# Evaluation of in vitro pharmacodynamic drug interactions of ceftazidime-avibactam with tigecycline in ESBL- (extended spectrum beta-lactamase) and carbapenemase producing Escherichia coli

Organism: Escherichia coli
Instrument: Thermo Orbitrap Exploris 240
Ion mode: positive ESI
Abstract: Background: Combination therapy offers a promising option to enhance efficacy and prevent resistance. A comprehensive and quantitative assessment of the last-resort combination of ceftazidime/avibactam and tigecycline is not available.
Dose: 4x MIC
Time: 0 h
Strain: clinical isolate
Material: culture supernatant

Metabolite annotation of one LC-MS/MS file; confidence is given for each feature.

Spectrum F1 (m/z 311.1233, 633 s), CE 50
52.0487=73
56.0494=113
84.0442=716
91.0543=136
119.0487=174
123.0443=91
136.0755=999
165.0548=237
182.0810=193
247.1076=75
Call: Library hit: alpha-Glutamyl-Tyrosine; C14H18N2O6; [M+H]+; NC(CCC(=O)O)C(=O)NC(Cc1ccc(O)cc1)C(=O)O.

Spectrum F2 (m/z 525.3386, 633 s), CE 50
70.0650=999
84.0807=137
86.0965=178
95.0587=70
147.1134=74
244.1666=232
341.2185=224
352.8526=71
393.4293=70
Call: Likely formula C25H44N6O6 ([M+H]+, ion C25H45N6O6+).
Ranked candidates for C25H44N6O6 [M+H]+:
CCC(C)C(NC(=O)C(C)N)C(=O)N1CCCC1C(=O)N1CCCC1C(=O)NC(CCCCN)C(=O)O (in silico): 0.15
CC(C)CC(NC(=O)C(C)N)C(=O)N1CCCC1C(=O)N1CCCC1C(=O)NC(CCCCN)C(=O)O (in silico): 0.09
none of these: 0.76

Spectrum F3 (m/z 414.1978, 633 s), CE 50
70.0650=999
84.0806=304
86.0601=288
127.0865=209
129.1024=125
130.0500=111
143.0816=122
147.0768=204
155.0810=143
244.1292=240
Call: Likely formula C17H27N5O7 ([M+H]+, ion C17H28N5O7+). Class: Polypeptides.

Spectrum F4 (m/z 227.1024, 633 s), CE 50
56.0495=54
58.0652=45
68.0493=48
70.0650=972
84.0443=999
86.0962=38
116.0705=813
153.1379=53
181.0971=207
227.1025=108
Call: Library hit: PyroGlu-Pro; C10H14N2O4; [M+H]+; C1CCN(C(=O)C2CCC(=O)N2)C1C(=O)O.

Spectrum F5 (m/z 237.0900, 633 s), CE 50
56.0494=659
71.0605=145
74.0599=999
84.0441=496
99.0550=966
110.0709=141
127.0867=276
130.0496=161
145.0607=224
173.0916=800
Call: Likely formula C8H16N2O4S ([M+H]+, ion C8H17N2O4S+).
Ranked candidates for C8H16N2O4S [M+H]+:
2-(2-aminopropanoylamino)-4-methylsulfinylbutanoic acid, CC(N)C(=O)NC(CCS(C)=O)C(=O)O: 0.17
CC(NC(=O)C(N)CCS(C)=O)C(=O)O (in silico): 0.05
none of these: 0.78

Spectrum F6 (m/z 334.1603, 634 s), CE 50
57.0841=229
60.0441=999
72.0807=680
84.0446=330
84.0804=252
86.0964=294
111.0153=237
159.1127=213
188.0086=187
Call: Likely formula C13H23N3O7 ([M+H]+, ion C13H24N3O7+).
Ranked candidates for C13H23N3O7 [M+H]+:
Ser-Glu-Val, CC(C)C(NC(=O)C(CCC(=O)O)NC(=O)C(N)CO)C(=O)O: 0.53
Ser-Val-Glu, CC(C)C(NC(=O)C(N)CO)C(=O)NC(CCC(=O)O)C(=O)O: 0.05
none of these: 0.42

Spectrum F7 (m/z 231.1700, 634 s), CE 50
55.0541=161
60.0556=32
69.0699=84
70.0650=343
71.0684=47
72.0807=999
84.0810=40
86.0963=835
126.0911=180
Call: Likely formula C11H22N2O3 ([M+H]+, ion C11H23N2O3+). Class: Carboxylic acids and derivatives.

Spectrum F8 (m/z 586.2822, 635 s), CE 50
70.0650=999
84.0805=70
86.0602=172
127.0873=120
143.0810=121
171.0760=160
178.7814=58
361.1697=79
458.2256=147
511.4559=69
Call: Likely formula C24H39N7O10 ([M+H]+, ion C24H40N7O10+).

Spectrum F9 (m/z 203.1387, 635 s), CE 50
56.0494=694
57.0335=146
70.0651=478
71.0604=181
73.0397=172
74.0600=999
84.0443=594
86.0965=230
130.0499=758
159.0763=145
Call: Likely formula C9H18N2O3 ([M+H]+, ion C9H19N2O3+).

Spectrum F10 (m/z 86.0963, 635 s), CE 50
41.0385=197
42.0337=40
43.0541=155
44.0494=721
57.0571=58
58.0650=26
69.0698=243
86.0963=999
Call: Composition C5H12N+; not identified further.

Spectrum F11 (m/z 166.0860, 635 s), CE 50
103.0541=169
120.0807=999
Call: [M+H]+ of Phenylalanine (C9H11NO2); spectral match. NC(Cc1ccccc1)C(=O)O

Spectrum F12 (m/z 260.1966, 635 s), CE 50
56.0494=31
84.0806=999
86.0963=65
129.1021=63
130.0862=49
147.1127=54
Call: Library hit: H-Lys-Leu-OH; C12H25N3O3; [M+H]+; O=C(NC(CC(C)C)C(=O)O)C(N)CCCCN. No standard was run, so an isomer is possible.

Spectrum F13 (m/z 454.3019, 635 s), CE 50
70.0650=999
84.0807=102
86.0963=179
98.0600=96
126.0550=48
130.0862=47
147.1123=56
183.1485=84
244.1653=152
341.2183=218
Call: Likely formula C22H39N5O5 ([M+H]+, ion C22H40N5O5+).
Ranked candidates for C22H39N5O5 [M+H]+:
CCC(C)C(N)C(=O)N1CCCC1C(=O)N1CCCC1C(=O)NC(CCCCN)C(=O)O (in silico): 0.20
none of these: 0.80

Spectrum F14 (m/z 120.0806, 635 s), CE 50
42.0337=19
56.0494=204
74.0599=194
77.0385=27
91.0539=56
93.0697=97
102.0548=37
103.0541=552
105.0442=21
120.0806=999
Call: Composition C8H10N+; not identified further. May be an in-source fragment.

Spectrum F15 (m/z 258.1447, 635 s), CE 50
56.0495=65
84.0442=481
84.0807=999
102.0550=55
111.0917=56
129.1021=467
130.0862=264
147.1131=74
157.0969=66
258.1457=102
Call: Composition C11H20N3O4+; not identified further.

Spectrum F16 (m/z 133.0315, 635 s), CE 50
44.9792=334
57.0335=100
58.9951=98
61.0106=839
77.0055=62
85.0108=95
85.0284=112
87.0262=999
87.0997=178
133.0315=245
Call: Composition C5H9O2S+; not identified further.

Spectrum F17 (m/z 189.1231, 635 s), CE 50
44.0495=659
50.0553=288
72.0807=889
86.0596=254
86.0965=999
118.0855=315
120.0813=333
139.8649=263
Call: Composition C8H17N2O3+; not identified further. May be an in-source fragment.

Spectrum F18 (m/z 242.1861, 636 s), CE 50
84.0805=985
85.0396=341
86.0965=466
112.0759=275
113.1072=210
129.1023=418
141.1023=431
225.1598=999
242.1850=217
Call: Likely formula C12H23N3O2 ([M+H]+, ion C12H24N3O2+).
Ranked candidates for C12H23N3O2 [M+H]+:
3-(4-aminobutyl)-6-(2-methylpropyl)piperazine-2,5-dione, CC(C)CC1NC(=O)C(CCCCN)NC1=O: 0.24
3-(4-aminobutyl)-6-[(2S)-butan-2-yl]piperazine-2,5-dione, CCC(C)C1NC(=O)C(CCCCN)NC1=O (in silico): 0.04
none of these: 0.72

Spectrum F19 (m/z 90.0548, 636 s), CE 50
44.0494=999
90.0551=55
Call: Composition C3H8NO2+; not identified further. May be an in-source fragment.

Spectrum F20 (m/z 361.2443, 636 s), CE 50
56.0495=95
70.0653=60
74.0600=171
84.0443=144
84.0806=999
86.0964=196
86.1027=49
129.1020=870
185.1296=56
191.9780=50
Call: Likely formula C16H32N4O5 ([M+H]+, ion C16H33N4O5+).
Ranked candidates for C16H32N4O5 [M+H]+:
Thr-Lys-Leu, CC(C)CC(NC(=O)C(CCCCN)NC(=O)C(N)C(C)O)C(=O)O: 0.27
Thr-Lys-Ile, CCC(C)C(NC(=O)C(CCCCN)NC(=O)C(N)C(C)O)C(=O)O: 0.05
none of these: 0.68

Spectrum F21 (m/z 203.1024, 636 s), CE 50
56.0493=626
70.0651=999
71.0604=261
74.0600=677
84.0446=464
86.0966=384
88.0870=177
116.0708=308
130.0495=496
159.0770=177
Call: Composition C8H15N2O4+; not identified further.

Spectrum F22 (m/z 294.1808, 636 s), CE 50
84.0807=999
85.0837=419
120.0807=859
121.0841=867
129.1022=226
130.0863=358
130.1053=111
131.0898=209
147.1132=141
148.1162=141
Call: Likely formula C15H23N3O3 ([M+H]+, ion C15H24N3O3+).
Ranked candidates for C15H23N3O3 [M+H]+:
phenylalanyllysine, NCCCCC(NC(=O)C(N)Cc1ccccc1)C(=O)O: 0.45
Lysylphenylalanine, NCCCCC(N)C(=O)NC(Cc1ccccc1)C(=O)O: 0.22
none of these: 0.33

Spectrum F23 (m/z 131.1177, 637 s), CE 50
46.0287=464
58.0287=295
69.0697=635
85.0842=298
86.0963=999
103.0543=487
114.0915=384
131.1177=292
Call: Likely formula C6H14N2O ([M+H]+, ion C6H15N2O+).
Ranked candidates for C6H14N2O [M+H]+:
N-(5-aminopentyl)formamide, NCCCCCNC=O: 0.45
none of these: 0.55

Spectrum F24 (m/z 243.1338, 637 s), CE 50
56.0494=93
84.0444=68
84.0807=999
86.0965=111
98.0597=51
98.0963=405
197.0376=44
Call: Composition C11H19N2O4+; not identified further.

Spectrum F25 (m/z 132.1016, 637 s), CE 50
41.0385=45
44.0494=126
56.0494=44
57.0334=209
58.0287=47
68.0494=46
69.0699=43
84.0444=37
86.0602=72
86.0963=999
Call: C6H13NO2, [M+H]+: Leucine or an isomer (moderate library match). CC(C)CC(N)C(=O)O Ambiguous: Norleucine (CCCCC(N)C(=O)O) fits too.

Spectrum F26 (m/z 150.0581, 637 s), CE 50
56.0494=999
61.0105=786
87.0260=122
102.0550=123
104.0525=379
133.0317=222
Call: [M+H]+ of Methionine (C5H11NO2S); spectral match. CSCCC(N)C(=O)O

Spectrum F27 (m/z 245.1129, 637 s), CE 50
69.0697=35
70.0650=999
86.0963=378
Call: Composition C10H17N2O5+; not identified further.

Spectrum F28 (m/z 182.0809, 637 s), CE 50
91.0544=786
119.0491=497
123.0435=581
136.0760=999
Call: Composition C9H12NO3+; not identified further. May be an in-source fragment.

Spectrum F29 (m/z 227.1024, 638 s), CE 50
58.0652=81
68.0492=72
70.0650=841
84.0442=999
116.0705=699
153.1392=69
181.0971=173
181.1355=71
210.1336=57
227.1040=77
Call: [M+H]+, C10H14N2O4, O=C1CCC(C(=O)N2CCCC2C(=O)O)N1, PyroGlu-Pro [level 2]

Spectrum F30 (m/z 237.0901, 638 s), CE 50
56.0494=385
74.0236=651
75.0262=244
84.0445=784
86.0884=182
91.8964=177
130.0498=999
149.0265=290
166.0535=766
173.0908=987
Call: Likely formula C8H16N2O4S ([M+H]+, ion C8H17N2O4S+).
Ranked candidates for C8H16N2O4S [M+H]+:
2-(2-aminopropanoylamino)-4-methylsulfinylbutanoic acid, CC(N)C(=O)NC(CCS(C)=O)C(=O)O: 0.28
none of these: 0.72

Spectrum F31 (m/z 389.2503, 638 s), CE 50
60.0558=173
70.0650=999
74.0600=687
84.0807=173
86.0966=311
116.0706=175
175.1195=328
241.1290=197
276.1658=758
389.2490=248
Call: Composition C16H33N6O5+; not identified further.

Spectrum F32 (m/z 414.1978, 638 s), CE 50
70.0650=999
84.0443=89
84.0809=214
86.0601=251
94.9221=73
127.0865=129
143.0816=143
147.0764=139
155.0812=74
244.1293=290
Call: Likely formula C17H27N5O7 ([M+H]+, ion C17H28N5O7+). Class: Polypeptides.

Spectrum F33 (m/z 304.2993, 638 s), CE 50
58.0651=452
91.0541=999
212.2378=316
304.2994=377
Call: [M]+ of C21H38N: Benzododecinium, CCCCCCCCCCCC[N+](C)(C)Cc1ccccc1, or an isomer much like it.
Ranked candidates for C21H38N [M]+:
Benzododecinium, CCCCCCCCCCCC[N+](C)(C)Cc1ccccc1: 0.97
none of these: 0.03

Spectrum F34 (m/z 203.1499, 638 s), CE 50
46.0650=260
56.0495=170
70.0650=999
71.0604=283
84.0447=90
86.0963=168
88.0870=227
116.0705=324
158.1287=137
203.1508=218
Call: Likely formula C8H18N4O2 ([M+H]+, ion C8H19N4O2+).

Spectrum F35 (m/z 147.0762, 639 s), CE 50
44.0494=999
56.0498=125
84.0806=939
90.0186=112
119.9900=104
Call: Likely formula C5H10N2O3 ([M+H]+, ion C5H11N2O3+).

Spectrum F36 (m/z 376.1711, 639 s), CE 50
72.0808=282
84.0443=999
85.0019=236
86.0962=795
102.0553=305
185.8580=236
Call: Likely formula C15H25N3O8 ([M+H]+, ion C15H26N3O8+). Class: Polypeptides.

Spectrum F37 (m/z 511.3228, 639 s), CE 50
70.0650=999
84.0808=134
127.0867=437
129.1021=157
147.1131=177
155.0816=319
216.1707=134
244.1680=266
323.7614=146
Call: Likely formula C24H42N6O6 ([M+H]+, ion C24H43N6O6+).
Ranked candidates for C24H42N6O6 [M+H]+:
CC(C)CC(NC(=O)C1CCCN1C(=O)CN)C(=O)N1CCCC1C(=O)NC(CCCCN)C(=O)O (in silico): 0.13
CCC(C)C(NC(=O)C1CCCN1C(=O)CN)C(=O)N1CCCC1C(=O)NC(CCCCN)C(=O)O (in silico): 0.05
none of these: 0.82

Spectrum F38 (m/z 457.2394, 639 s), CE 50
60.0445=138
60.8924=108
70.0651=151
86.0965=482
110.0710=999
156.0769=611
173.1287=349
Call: Composition C19H33N6O7+; not identified further. Class: Polypeptides.
